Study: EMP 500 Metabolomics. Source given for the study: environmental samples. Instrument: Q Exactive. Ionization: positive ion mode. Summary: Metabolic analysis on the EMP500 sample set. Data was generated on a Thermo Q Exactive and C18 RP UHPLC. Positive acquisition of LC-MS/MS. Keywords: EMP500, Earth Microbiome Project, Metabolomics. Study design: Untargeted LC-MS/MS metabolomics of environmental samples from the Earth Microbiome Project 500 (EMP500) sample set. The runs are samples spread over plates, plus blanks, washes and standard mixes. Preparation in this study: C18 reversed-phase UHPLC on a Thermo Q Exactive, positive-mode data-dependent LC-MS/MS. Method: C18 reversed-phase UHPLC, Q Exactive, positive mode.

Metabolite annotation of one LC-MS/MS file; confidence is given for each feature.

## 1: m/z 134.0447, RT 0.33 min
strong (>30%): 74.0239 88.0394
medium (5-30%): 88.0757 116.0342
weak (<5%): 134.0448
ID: Putatively Aspartic acid (C4H7NO4, [M+H]+): O=C(O)C(N)CC(=O)O A positional isomer or stereoisomer could give the same spectrum.
Annotated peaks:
  74.0239 C2H4NO2+ loss of C2H4O2
  88.0394 C3H6NO2+ loss of CH2O2
  116.0342 C4H6NO3+ loss of H2O
  134.0448 precursor

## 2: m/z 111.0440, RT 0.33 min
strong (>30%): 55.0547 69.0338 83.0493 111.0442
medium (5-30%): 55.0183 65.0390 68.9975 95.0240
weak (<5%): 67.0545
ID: Composition C6H7O2+; not identified further. (p = 1.00).
Annotated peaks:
  55.0183 C3H3O+ loss of C3H4O
  55.0547 C4H7+ loss of C2O2
  65.0390 C5H5+ loss of CH2O2
  67.0545 C5H7+ loss of CO2
  68.9975 C3HO2+ loss of C3H6
  69.0338 C4H5O+ loss of C2H2O
  83.0493 C5H7O+ loss of CO
  111.0442 precursor

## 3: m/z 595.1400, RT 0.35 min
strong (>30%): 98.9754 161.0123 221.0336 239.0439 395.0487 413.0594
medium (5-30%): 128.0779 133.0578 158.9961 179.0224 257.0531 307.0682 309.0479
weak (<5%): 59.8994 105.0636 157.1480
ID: Unassigned.

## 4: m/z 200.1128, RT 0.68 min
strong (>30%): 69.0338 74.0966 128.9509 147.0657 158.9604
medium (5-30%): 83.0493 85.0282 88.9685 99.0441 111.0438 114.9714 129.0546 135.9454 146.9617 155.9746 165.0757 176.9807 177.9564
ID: Composition C6H18NO6+; not identified further. (p = 0.99).
Annotated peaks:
  69.0338 C4H5O+ loss of C2H13NO5
  83.0493 C5H7O+ loss of CH11NO5
  85.0282 C4H5O2+ loss of C2H13NO4
  99.0441 C5H7O2+ loss of CH11NO4
  111.0438 C6H7O2+ loss of H11NO4
  129.0546 C6H9O3+ loss of H9NO3
  147.0657 C6H11O4+ loss of 2 H2O + NH3
  165.0757 C6H13O5+ loss of H2O + NH3
